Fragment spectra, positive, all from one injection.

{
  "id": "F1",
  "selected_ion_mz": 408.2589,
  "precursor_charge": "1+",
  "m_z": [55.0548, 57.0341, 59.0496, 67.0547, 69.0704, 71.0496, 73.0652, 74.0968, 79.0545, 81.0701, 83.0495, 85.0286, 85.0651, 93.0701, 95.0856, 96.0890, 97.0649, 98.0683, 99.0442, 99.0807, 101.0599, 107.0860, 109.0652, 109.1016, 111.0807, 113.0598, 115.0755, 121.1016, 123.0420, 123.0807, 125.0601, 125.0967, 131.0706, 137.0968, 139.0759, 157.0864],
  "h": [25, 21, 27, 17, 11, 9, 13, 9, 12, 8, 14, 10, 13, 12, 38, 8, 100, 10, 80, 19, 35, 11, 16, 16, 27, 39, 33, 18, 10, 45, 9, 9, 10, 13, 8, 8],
  "ion": ["C4H7+", "C3H5O+", "C3H7O+", "C5H7+", "C5H9+", "C4H7O+", "C4H9O+", "", "C6H7+", "C6H9+", "C5H7O+", "C4H5O2+", "C5H9O+", "C7H9+", "C7H11+", "", "C6H9O+", "", "C5H7O2+", "C6H11O+", "C5H9O2+", "C8H11+", "C7H9O+", "C8H13+", "C7H11O+", "C6H9O2+", "C6H11O2+", "", "", "", "C7H9O2+", "C8H13O+", "C6H11O3+", "C9H13O+", "C8H11O2+", "C8H13O3+"]
}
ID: Likely formula C19H34O8 ([M+NH4]+, ion C19H38NO8+). (p = 0.96). Elutes at 3.6 min.

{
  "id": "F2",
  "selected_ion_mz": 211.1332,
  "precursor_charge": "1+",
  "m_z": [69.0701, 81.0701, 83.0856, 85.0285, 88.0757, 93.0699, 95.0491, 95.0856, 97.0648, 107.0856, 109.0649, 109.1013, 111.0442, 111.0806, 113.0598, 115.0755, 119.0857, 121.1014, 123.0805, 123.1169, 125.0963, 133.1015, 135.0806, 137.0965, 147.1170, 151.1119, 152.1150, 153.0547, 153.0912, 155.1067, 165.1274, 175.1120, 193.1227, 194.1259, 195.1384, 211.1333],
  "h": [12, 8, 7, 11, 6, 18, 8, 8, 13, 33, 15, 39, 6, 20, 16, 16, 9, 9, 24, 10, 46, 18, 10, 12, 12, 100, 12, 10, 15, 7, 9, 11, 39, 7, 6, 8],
  "ion": ["C5H9+", "C6H9+", "C6H11+", "C4H5O2+", "", "C7H9+", "C6H7O+", "C7H11+", "C6H9O+", "C8H11+", "C7H9O+", "C8H13+", "C6H7O2+", "C7H11O+", "C6H9O2+ (loss of C6H10O)", "C6H11O2+ (loss of C6H8O)", "C9H11+ (loss of C3H8O3)", "", "", "C9H15+ (loss of C3H4O3)", "C8H13O+ (loss of C4H6O2)", "C10H13+ (loss of C2H6O3)", "C9H11O+ (loss of C3H8O2)", "C9H13O+ (loss of C3H6O2)", "C11H15+ (loss of CH2O2 + H2O)", "C10H15O+ (loss of C2H4O2)", "", "C8H9O3+ (loss of C4H10)", "C9H13O2+ (loss of C3H6O)", "C9H15O2+ (loss of C3H4O)", "C11H17O+ (loss of CH2O2)", "C12H15O+ (loss of 2 H2O)", "C12H17O2+ (loss of H2O)", "", "", "C12H19O3+ (precursor)"]
}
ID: Likely formula C12H18O3 ([M+H]+, ion C12H19O3+). (p = 0.74). Elutes at 3.2 min.

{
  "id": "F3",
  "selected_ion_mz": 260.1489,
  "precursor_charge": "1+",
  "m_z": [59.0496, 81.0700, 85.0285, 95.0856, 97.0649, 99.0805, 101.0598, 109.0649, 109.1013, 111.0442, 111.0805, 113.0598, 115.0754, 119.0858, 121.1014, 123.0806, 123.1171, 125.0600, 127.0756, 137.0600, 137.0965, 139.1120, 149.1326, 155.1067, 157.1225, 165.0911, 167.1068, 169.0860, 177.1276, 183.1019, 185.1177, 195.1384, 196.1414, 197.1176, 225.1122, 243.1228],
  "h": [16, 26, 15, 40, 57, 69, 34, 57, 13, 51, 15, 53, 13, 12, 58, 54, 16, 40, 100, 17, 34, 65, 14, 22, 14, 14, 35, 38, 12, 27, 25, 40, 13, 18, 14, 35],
  "ion": ["C3H7O+", "C6H9+", "C4H5O2+", "C7H11+", "C6H9O+", "C6H11O+", "C5H9O2+", "C7H9O+", "C8H13+", "C6H7O2+", "C7H11O+", "C6H9O2+", "C6H11O2+", "C9H11+", "", "", "C9H15+", "C7H9O2+", "C7H11O2+", "C8H9O2+", "C9H13O+", "C9H15O+", "C11H17+", "C9H15O2+", "C9H17O2+", "C10H13O2+ (loss of C2H9NO3)", "C10H15O2+ (loss of C2H7NO3)", "C9H13O3+ (loss of C3H9NO2)", "", "C10H15O3+ (loss of C2H7NO2)", "C10H17O3+ (loss of C2H5NO2)", "", "", "C11H17O3+ (loss of CH5NO2)", "C12H17O4+ (loss of H2O + NH3)", "C12H19O5+ (loss of NH3)"]
}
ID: Best ion formula, uncertain: C12H22NO5+. (p = 0.84). Elutes at 3.3 min.

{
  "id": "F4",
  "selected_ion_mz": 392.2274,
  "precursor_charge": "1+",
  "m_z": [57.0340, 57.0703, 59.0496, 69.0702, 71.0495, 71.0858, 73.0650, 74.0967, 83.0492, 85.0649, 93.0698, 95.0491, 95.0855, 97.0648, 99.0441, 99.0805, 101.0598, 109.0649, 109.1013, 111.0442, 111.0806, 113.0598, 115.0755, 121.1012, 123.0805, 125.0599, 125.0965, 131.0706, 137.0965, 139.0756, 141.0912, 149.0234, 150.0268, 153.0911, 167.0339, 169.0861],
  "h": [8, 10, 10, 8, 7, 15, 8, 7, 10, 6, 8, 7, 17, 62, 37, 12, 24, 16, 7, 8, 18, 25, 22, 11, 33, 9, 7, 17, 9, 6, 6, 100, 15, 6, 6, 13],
  "ion": ["C3H5O+", "C4H9+", "C3H7O+", "C5H9+", "C4H7O+", "C5H11+", "C4H9O+", "", "C5H7O+", "C5H9O+", "C7H9+", "C6H7O+", "C7H11+", "C6H9O+", "C5H7O2+", "C6H11O+", "C5H9O2+", "C7H9O+", "C8H13+", "C6H7O2+", "C7H11O+", "C6H9O2+", "C6H11O2+", "", "", "C7H9O2+", "C8H13O+", "C6H11O3+", "C9H13O+", "C8H11O2+", "C8H13O2+", "C8H5O3+", "", "C9H13O2+", "C8H7O4+", "C9H13O3+"]
}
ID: Likely formula C18H30O8 ([M+NH4]+, ion C18H34NO8+). (p = 0.98). Elutes at 3.2 min.

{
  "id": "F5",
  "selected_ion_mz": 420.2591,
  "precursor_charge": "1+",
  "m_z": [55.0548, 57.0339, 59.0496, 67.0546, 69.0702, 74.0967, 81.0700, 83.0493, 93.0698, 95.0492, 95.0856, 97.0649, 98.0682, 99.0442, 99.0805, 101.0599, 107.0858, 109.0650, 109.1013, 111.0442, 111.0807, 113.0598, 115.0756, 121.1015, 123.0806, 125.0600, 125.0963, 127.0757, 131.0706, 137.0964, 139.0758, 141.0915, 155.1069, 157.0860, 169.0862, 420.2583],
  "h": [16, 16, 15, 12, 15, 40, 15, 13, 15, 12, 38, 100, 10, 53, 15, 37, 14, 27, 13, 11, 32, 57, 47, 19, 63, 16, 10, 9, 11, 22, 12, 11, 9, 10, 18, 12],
  "ion": ["C4H7+", "C3H5O+", "C3H7O+", "C5H7+", "C5H9+", "", "C6H9+", "C5H7O+", "C7H9+", "C6H7O+", "C7H11+", "C6H9O+", "", "C5H7O2+", "C6H11O+", "C5H9O2+", "C8H11+", "C7H9O+", "C8H13+", "C6H7O2+", "C7H11O+", "C6H9O2+", "C6H11O2+", "", "", "C7H9O2+", "C8H13O+", "C7H11O2+", "C6H11O3+", "C9H13O+", "C8H11O2+", "C8H13O2+", "C9H15O2+", "C8H13O3+", "C9H13O3+", "C20H38NO8+ (precursor)"]
}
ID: The ion is C20H38NO8+. (p = 0.94). Elutes at 3.5 min.

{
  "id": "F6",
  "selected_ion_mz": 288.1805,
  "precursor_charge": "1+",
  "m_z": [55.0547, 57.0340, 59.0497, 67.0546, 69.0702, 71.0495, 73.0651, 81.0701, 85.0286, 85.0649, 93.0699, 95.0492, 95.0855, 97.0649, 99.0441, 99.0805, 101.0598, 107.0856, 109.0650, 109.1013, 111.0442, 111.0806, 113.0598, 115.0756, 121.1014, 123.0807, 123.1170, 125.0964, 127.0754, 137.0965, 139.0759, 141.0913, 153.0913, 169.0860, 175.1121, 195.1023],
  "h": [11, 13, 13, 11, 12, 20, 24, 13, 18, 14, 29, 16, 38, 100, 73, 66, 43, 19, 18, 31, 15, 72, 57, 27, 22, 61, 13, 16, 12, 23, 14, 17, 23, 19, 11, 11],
  "ion": ["C4H7+", "C3H5O+", "C3H7O+", "C5H7+", "C5H9+", "C4H7O+", "C4H9O+", "C6H9+", "C4H5O2+", "C5H9O+", "C7H9+", "C6H7O+", "C7H11+", "C6H9O+", "C5H7O2+", "C6H11O+", "C5H9O2+", "C8H11+", "C7H9O+", "C8H13+", "C6H7O2+", "C7H11O+", "C6H9O2+", "C6H11O2+", "", "", "C9H15+", "C8H13O+", "C7H11O2+", "C9H13O+", "C8H11O2+", "C8H13O2+", "C9H13O2+", "C9H13O3+", "C12H15O+", "C11H15O3+ (loss of C3H11NO2)"]
}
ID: The ion is C14H26NO5+. (p = 0.97). Elutes at 3.4 min.

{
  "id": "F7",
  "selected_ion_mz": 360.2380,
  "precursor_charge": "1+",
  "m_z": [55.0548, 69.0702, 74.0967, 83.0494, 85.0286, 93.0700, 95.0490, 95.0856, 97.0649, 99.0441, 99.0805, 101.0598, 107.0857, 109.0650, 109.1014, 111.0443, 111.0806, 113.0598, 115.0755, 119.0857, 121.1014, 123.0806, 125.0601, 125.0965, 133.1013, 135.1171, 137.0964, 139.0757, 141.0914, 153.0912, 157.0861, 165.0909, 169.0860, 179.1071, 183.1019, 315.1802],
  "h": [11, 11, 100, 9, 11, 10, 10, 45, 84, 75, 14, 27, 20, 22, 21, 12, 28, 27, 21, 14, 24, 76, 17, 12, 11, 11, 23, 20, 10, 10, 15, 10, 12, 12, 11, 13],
  "ion": ["C4H7+", "C5H9+", "", "C5H7O+", "C4H5O2+", "C7H9+", "C6H7O+", "C7H11+", "C6H9O+", "C5H7O2+", "C6H11O+", "C5H9O2+", "C8H11+", "C7H9O+", "C8H13+", "C6H7O2+", "C7H11O+", "C6H9O2+", "C6H11O2+", "C9H11+", "", "", "C7H9O2+", "C8H13O+", "C10H13+", "C10H15+", "C9H13O+", "C8H11O2+", "C8H13O2+", "C9H13O2+", "C8H13O3+", "C10H13O2+", "C9H13O3+", "C11H15O2+", "C10H15O3+", "C16H27O6+ (loss of C2H7N)"]
}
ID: The ion is C18H34NO6+. (p = 0.93). Elutes at 3.5 min.

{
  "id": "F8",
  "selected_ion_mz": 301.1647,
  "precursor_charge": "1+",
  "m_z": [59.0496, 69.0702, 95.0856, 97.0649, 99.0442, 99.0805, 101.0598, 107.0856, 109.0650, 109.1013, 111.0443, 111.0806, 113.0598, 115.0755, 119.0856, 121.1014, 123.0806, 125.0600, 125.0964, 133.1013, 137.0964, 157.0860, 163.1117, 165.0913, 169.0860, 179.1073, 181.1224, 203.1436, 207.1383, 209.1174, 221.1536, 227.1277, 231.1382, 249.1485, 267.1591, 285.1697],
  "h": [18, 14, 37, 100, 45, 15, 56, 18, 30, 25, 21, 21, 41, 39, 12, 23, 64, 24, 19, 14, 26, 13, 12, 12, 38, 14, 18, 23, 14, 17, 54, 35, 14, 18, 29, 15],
  "ion": ["C3H7O+", "C5H9+", "C7H11+", "C6H9O+", "C5H7O2+", "C6H11O+", "C5H9O2+", "C8H11+", "C7H9O+", "C8H13+", "C6H7O2+", "C7H11O+", "C6H9O2+", "C6H11O2+", "C9H11+", "", "", "C7H9O2+", "C8H13O+", "C10H13+", "C9H13O+", "C8H13O3+", "C11H15O+", "C10H13O2+", "C9H13O3+", "C11H15O2+", "C11H17O2+", "C14H19O+ (loss of CH6O5)", "C13H19O2+ (loss of C2H6O4)", "C12H17O3+ (loss of C3H8O3)", "C14H21O2+ (loss of CH4O4)", "C12H19O4+ (loss of C3H6O2)", "", "", "", ""]
}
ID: The ion is C15H25O6+. (p = 0.92). Elutes at 3.4 min.

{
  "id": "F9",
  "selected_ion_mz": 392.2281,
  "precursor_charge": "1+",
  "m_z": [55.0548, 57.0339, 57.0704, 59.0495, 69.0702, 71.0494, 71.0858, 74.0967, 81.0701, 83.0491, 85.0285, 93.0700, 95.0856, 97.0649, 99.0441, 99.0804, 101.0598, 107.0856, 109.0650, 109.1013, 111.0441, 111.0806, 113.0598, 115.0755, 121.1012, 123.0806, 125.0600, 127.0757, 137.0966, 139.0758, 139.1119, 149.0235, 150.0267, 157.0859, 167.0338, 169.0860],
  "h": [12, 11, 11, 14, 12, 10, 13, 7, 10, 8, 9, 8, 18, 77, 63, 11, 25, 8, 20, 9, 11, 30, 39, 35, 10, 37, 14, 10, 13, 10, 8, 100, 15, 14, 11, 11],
  "ion": ["C4H7+", "C3H5O+", "C4H9+", "C3H7O+", "C5H9+", "C4H7O+", "C5H11+", "", "C6H9+", "C5H7O+", "C4H5O2+", "C7H9+", "C7H11+", "C6H9O+", "C5H7O2+", "C6H11O+", "C5H9O2+", "C8H11+", "C7H9O+", "C8H13+", "C6H7O2+", "C7H11O+", "C6H9O2+", "C6H11O2+", "", "", "C7H9O2+", "C7H11O2+", "C9H13O+", "C8H11O2+", "C9H15O+", "C8H5O3+", "", "C8H13O3+", "C8H7O4+", "C9H13O3+"]
}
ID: Likely formula C18H30O8 ([M+NH4]+, ion C18H34NO8+). (p = 0.98). Elutes at 3.4 min.

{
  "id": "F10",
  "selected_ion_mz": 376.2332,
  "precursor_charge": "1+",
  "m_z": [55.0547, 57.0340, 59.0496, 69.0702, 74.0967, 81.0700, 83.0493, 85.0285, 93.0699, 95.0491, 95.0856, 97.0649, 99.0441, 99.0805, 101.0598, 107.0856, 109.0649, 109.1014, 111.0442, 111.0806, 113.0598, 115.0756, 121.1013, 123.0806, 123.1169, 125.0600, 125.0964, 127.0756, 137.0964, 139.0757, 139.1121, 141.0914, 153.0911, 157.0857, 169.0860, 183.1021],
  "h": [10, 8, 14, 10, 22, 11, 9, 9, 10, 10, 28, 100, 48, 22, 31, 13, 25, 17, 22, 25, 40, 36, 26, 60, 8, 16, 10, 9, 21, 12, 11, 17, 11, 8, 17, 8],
  "ion": ["C4H7+", "C3H5O+", "C3H7O+", "C5H9+", "", "C6H9+", "C5H7O+", "C4H5O2+", "C7H9+", "C6H7O+", "C7H11+", "C6H9O+", "C5H7O2+", "C6H11O+", "C5H9O2+", "C8H11+", "C7H9O+", "C8H13+", "C6H7O2+", "C7H11O+", "C6H9O2+", "C6H11O2+", "", "", "C9H15+", "C7H9O2+", "C8H13O+", "C7H11O2+", "C9H13O+", "C8H11O2+", "C9H15O+", "C8H13O2+", "C9H13O2+", "C8H13O3+", "C9H13O3+", "C10H15O3+"]
}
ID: The ion is C18H34NO7+. (p = 0.98). Elutes at 3.4 min.

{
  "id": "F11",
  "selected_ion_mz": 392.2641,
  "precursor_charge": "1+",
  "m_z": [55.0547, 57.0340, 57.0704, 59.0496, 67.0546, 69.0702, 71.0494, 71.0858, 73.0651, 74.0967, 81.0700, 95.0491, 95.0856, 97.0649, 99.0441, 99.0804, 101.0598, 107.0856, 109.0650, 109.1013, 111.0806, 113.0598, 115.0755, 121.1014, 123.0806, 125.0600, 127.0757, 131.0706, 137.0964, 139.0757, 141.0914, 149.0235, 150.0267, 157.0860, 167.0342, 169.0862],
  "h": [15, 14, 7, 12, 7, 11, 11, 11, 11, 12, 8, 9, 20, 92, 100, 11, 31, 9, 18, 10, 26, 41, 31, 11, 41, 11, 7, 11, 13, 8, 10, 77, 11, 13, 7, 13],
  "ion": ["C4H7+", "C3H5O+", "C4H9+", "C3H7O+", "C5H7+", "C5H9+", "C4H7O+", "C5H11+", "C4H9O+", "", "C6H9+", "C6H7O+", "C7H11+", "C6H9O+", "C5H7O2+", "C6H11O+", "C5H9O2+", "C8H11+", "C7H9O+", "C8H13+", "C7H11O+", "C6H9O2+", "C6H11O2+", "", "", "C7H9O2+", "C7H11O2+", "C6H11O3+", "C9H13O+", "C8H11O2+", "C8H13O2+", "C8H5O3+", "", "C8H13O3+", "C8H7O4+", "C9H13O3+"]
}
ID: Likely formula C19H34O7 ([M+NH4]+, ion C19H38NO7+). (p = 0.90). Elutes at 3.3 min.

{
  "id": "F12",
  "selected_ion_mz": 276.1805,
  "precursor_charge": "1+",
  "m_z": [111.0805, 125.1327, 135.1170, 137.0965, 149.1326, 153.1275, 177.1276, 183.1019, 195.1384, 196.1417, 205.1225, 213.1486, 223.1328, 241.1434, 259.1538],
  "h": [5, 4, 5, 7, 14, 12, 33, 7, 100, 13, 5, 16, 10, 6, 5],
  "ion": ["C7H11O+", "C9H17+", "C10H15+", "C9H13O+", "C11H17+", "C10H17O+", "C12H17O+ (loss of CH9NO4)", "C10H15O3+ (loss of C3H11NO2)", "C12H19O2+ (loss of CH7NO3)", "", "C13H17O2+ (loss of H9NO3)", "C12H21O3+ (loss of CH5NO2)", "C13H19O3+ (loss of 2 H2O + NH3)", "C13H21O4+ (loss of H2O + NH3)", "C13H23O5+ (loss of NH3)"]
}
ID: Likely formula C13H22O5 ([M+NH4]+, ion C13H26NO5+). (p = 0.99). Elutes at 3.3 min.

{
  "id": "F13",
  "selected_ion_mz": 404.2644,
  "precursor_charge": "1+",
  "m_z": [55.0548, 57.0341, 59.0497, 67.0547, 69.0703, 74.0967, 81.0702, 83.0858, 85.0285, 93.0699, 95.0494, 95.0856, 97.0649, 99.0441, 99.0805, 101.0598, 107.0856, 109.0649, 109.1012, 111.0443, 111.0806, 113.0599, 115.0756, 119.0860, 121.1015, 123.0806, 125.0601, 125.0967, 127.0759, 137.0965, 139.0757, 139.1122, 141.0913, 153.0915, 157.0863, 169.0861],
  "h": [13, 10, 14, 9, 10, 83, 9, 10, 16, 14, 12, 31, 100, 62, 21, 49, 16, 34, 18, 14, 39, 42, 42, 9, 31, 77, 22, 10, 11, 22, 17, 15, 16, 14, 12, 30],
  "ion": ["C4H7+", "C3H5O+", "C3H7O+", "C5H7+", "C5H9+", "", "C6H9+", "C6H11+", "C4H5O2+", "C7H9+", "C6H7O+", "C7H11+", "C6H9O+", "C5H7O2+", "C6H11O+", "C5H9O2+", "C8H11+", "C7H9O+", "C8H13+", "C6H7O2+", "C7H11O+", "C6H9O2+", "C6H11O2+", "C9H11+", "", "", "C7H9O2+", "C8H13O+", "C7H11O2+", "C9H13O+", "C8H11O2+", "C9H15O+", "C8H13O2+", "C9H13O2+", "C8H13O3+", "C9H13O3+"]
}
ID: The ion is C20H38NO7+. (p = 0.97). Elutes at 3.5 min.

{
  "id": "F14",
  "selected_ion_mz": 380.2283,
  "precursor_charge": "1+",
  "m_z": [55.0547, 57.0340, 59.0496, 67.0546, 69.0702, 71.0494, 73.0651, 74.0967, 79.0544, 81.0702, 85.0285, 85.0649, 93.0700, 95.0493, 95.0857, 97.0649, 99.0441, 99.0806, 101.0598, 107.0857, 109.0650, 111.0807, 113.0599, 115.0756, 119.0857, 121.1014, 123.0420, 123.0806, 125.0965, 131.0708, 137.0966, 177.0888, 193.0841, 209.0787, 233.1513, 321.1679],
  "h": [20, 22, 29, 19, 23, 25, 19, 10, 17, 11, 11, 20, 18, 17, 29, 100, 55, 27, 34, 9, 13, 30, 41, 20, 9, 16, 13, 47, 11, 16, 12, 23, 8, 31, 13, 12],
  "ion": ["C4H7+", "C3H5O+", "C3H7O+", "C5H7+", "C5H9+", "C4H7O+", "C4H9O+", "", "C6H7+", "C6H9+", "C4H5O2+", "C5H9O+", "C7H9+", "C6H7O+", "C7H11+", "C6H9O+", "C5H7O2+", "C6H11O+", "C5H9O2+", "C8H11+", "C7H9O+", "C7H11O+", "C6H9O2+", "C6H11O2+", "C9H11+", "", "", "", "C8H13O+", "C6H11O3+", "C9H13O+", "", "", "", "", ""]
}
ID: Likely formula C17H30O8 ([M+NH4]+, ion C17H34NO8+). (p = 0.95). Elutes at 3.5 min.

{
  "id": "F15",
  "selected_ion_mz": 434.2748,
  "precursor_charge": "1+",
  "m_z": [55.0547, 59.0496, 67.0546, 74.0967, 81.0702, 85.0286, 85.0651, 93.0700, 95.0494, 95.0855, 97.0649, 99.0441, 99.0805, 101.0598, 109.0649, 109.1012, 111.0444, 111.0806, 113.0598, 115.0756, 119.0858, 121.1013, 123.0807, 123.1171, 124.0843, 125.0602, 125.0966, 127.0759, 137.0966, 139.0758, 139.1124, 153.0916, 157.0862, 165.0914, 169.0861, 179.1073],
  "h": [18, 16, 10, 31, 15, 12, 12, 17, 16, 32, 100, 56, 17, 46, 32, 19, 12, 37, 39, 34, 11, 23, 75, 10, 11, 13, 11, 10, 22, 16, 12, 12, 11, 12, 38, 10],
  "ion": ["C4H7+", "C3H7O+", "C5H7+", "", "C6H9+", "C4H5O2+", "C5H9O+", "C7H9+", "C6H7O+", "C7H11+", "C6H9O+", "C5H7O2+", "C6H11O+", "C5H9O2+", "C7H9O+", "C8H13+", "C6H7O2+", "C7H11O+", "C6H9O2+", "C6H11O2+", "C9H11+", "", "", "C9H15+", "", "C7H9O2+", "C8H13O+", "C7H11O2+", "C9H13O+", "C8H11O2+", "C9H15O+", "C9H13O2+", "C8H13O3+", "C10H13O2+", "C9H13O3+", "C11H15O2+"]
}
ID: Best ion formula, uncertain: C21H40NO8+. (p = 0.89). Elutes at 3.5 min.

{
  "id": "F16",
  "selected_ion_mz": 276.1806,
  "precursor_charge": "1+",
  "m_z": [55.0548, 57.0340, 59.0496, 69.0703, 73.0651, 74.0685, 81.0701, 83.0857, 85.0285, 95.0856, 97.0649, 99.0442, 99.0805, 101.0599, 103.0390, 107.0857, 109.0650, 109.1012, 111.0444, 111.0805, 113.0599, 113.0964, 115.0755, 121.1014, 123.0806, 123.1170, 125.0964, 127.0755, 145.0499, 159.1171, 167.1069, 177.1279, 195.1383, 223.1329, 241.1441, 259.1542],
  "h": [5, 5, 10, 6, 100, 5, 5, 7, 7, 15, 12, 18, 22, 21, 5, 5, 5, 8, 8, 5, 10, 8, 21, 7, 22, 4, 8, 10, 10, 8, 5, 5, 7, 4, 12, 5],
  "ion": ["C4H7+", "C3H5O+", "C3H7O+", "C5H9+", "C4H9O+", "", "C6H9+", "C6H11+", "C4H5O2+", "C7H11+", "C6H9O+", "C5H7O2+", "C6H11O+", "C5H9O2+", "C4H7O3+", "C8H11+", "C7H9O+", "C8H13+", "C6H7O2+", "C7H11O+", "C6H9O2+", "C7H13O+", "C6H11O2+", "", "", "C9H15+", "C8H13O+", "C7H11O2+", "C6H9O4+", "C12H15+", "C10H15O2+", "C12H17O+ (loss of CH9NO4)", "C12H19O2+ (loss of CH7NO3)", "C13H19O3+ (loss of 2 H2O + NH3)", "C13H21O4+ (loss of H2O + NH3)", "C13H23O5+ (loss of NH3)"]
}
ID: The ion is C13H26NO5+. (p = 0.94). Elutes at 3.6 min.

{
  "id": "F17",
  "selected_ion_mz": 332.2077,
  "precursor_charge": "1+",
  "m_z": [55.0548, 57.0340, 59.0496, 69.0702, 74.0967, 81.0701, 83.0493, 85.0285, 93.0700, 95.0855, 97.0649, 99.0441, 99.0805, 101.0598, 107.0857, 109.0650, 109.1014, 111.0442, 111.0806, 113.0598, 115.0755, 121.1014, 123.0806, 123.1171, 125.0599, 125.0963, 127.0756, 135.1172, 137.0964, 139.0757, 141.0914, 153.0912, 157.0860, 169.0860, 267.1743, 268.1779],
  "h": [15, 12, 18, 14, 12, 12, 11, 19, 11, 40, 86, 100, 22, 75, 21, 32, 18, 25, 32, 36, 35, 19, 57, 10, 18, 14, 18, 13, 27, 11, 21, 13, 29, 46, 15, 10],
  "ion": ["C4H7+", "C3H5O+", "C3H7O+", "C5H9+", "", "C6H9+", "C5H7O+", "C4H5O2+", "C7H9+", "C7H11+", "C6H9O+", "C5H7O2+", "C6H11O+", "C5H9O2+", "C8H11+", "C7H9O+", "C8H13+", "C6H7O2+", "C7H11O+", "C6H9O2+", "C6H11O2+", "", "", "C9H15+", "C7H9O2+", "C8H13O+", "C7H11O2+", "C10H15+", "C9H13O+", "C8H11O2+", "C8H13O2+", "C9H13O2+", "C8H13O3+", "C9H13O3+", "", ""]
}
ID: Likely formula C16H26O6 ([M+NH4]+, ion C16H30NO6+). (p = 0.91). Elutes at 3.4 min.

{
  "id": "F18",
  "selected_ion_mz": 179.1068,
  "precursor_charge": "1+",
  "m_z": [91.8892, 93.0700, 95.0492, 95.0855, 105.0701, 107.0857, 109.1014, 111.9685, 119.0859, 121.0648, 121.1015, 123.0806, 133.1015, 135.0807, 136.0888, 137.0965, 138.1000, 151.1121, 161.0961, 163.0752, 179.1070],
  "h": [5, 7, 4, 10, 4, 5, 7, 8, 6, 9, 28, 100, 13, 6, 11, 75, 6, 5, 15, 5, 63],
  "ion": ["", "C7H9+ (loss of C4H6O2)", "C6H7O+ (loss of C5H8O)", "C7H11+ (loss of C4H4O2)", "C8H9+ (loss of C3H6O2)", "C8H11+ (loss of C3H4O2)", "C8H13+ (loss of C3H2O2)", "", "C9H11+ (loss of C2H4O2)", "C8H9O+ (loss of C3H6O)", "", "", "C10H13+ (loss of CH2O2)", "C9H11O+ (loss of C2H4O)", "C9H12O+•", "C9H13O+ (loss of C2H2O)", "", "C10H15O+ (loss of CO)", "C11H13O+ (loss of H2O)", "C10H11O2+ (loss of CH4)", "C11H15O2+ (precursor)"]
}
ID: The ion is C11H15O2+. (p = 1.00). Elutes at 3.5 min.

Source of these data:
Sample origin: Mus musculus
Mass spectrometer: Q Exactive
Treatment: mono-colonized with Lachnospiraceae sp
Material: feces
Title: Mono-Colonized GF Reporter Mice
